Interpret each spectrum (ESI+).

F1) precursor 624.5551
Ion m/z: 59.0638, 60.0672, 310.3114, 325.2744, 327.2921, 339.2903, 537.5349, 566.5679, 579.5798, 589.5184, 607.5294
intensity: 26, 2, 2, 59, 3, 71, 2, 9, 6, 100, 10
Level 3: DG 17:1_18:1 | C38H70O5 | [M+NH4]+. Chain lengths come from the fragments; sn-positions and double-bond positions are open. Elutes at 7.9 min.

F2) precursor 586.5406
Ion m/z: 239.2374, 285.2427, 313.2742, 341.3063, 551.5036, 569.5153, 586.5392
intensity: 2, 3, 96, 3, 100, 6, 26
DG 16:0_16:0, C35H68O5, [M+NH4]+; diacylglycerol by its class-specific fragments. Elutes at 8.0 min.

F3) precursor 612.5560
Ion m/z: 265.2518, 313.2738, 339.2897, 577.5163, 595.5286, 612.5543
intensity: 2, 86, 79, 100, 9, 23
Head-group and chain ions give diacylglycerol: DG 16:0_18:1, C37H70O5, [M+NH4]+. Elutes at 8.0 min.

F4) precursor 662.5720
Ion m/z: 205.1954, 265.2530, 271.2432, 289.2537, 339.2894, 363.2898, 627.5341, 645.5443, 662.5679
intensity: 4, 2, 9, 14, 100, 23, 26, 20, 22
Peaks explained: 645.5443 C41H73O5+, 627.5341 C41H71O4+, 363.2898 C23H39O3+, 339.2894 C21H39O3+. Level 3: DG 18:1_20:3 | C41H72O5 | [M+NH4]+. Double-bond positions are not determined. Elutes at 8.0 min.

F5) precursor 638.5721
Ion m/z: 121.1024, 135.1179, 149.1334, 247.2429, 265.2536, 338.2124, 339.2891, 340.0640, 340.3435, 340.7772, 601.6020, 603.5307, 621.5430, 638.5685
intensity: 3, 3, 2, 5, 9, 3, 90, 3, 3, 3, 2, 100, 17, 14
Head-group and chain ions give diacylglycerol: DG 18:1_18:1, C39H72O5, [M+NH4]+. Elutes at 8.1 min.

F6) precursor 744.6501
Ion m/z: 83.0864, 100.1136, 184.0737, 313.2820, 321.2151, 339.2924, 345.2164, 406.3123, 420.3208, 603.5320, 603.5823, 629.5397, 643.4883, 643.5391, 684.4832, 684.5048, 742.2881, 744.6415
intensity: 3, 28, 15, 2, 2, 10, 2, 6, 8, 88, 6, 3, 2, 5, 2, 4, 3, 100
Not annotated. Elutes at 8.1 min.

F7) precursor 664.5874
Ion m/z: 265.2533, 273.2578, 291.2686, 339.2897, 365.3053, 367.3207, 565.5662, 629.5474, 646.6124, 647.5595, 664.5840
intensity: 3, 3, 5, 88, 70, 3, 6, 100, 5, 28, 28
Fragment formulas: 647.5595 C41H75O5+, 629.5474 C41H73O4+, 365.3053 C23H41O3+, 339.2897 C21H39O3+, 291.2686 C20H35O+. diacylglycerol; DG 18:1_20:2; C41H74O5; [M+NH4]+. Elutes at 8.2 min.

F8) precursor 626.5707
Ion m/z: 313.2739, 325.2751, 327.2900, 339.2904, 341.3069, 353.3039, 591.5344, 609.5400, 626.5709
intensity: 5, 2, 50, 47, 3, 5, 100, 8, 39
DG 17:0_18:1, C38H72O5, [M+NH4]+; diacylglycerol by its class-specific fragments. Double-bond positions are not determined. Elutes at 8.3 min.

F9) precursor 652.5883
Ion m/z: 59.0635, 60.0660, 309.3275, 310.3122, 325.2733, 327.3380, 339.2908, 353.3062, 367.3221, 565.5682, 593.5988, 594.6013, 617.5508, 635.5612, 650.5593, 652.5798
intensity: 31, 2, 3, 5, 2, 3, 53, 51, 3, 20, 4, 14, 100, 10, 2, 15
Fragments are those of a diacylglycerol. Mass fits DG 18:1_19:1, C40H74O5, as [M+NH4]+. Double-bond positions are not determined. Elutes at 8.4 min.

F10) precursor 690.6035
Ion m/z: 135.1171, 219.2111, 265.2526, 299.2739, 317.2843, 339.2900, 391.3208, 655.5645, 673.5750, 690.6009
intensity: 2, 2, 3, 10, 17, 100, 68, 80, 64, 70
Lipid: DG 18:1_22:3 (C43H76O5, [M+NH4]+). Elutes at 8.4 min.

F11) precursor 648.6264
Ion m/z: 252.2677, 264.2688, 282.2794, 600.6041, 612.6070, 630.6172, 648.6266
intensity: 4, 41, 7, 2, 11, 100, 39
Head-group and chain ions give ceramide: Cer 18:1;O2/24:1, C42H81NO3, [M+H]+. Double-bond positions are not determined. Elutes at 8.4 min.

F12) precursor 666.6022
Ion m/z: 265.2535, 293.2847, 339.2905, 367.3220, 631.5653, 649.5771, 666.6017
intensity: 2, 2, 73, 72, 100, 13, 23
Head-group and chain ions give diacylglycerol: DG 18:1_20:1, C41H76O5, [M+NH4]+. Chain lengths come from the fragments; sn-positions and double-bond positions are open. Elutes at 8.5 min.

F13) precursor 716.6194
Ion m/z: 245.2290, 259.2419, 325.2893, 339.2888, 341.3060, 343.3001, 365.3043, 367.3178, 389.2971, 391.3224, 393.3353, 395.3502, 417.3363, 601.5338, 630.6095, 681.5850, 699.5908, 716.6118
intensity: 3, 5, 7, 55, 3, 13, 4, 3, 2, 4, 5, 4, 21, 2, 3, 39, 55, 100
Head-group and chain ions give diacylglycerol: DG 18:1_24:4, C45H78O5, [M+NH4]+. Chain lengths come from the fragments; sn-positions and double-bond positions are open. Elutes at 8.6 min.

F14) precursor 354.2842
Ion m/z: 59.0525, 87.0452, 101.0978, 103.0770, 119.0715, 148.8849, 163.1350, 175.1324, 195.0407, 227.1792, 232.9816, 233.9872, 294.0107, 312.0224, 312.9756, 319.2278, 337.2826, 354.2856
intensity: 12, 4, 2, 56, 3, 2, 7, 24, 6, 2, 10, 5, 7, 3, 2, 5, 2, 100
No confident match or formula. Elutes at 8.6 min.

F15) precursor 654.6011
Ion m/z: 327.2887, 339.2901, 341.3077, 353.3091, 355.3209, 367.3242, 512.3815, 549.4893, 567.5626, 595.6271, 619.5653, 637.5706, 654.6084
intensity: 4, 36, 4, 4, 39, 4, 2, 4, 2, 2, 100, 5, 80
Fragment formulas: 619.5653 C40H75O4+, 355.3209 C22H43O3+. DG 18:1_19:0, C40H76O5, [M+NH4]+; diacylglycerol by its class-specific fragments. Elutes at 8.7 min.

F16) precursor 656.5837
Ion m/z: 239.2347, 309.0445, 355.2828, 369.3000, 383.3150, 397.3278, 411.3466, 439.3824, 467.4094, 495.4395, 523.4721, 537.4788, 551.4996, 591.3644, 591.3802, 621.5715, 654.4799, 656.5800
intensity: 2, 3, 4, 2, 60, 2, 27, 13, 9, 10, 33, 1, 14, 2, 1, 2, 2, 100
triacylglycerol; TG 36:0; C39H74O6; [M+NH4]+. Sum composition; the individual chains are not resolved. Elutes at 8.8 min.

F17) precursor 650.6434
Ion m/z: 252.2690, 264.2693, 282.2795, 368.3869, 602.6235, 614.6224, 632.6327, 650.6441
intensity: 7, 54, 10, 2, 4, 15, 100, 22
Assigned ions: 632.6327 C42H82NO2+, 614.6224 C42H80NO+, 282.2795 C18H36NO+, 264.2693 C18H34N+. Head-group and chain ions give ceramide: Cer 18:1;O2/24:0, C42H83NO3, [M+H]+. Elutes at 8.9 min.

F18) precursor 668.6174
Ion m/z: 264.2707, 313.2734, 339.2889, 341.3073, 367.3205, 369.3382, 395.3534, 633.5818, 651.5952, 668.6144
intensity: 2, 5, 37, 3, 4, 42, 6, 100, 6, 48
DG 18:1_20:0, C41H78O5, [M+NH4]+; diacylglycerol by its class-specific fragments. Chain lengths come from the fragments; sn-positions and double-bond positions are open. Elutes at 8.9 min.

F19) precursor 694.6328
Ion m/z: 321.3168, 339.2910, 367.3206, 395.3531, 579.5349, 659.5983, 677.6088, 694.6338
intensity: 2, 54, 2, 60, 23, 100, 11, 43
Assigned ions: 659.5983 C43H79O4+, 395.3531 C25H47O3+. Level 3: DG 18:1_22:1 | C43H80O5 | [M+NH4]+. Double-bond positions are not determined. Elutes at 9.0 min.

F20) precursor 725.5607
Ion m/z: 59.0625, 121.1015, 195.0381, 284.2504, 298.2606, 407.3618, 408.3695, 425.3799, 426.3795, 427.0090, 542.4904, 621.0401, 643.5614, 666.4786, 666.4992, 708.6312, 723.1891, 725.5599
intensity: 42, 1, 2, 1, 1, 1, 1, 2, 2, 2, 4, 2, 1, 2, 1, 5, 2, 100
Not annotated. Elutes at 9.2 min.

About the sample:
Sample origin: Homo sapiens
Method: positive mode QTOF
Material: cultured liver cells
Strain: Huh-7
Dataset: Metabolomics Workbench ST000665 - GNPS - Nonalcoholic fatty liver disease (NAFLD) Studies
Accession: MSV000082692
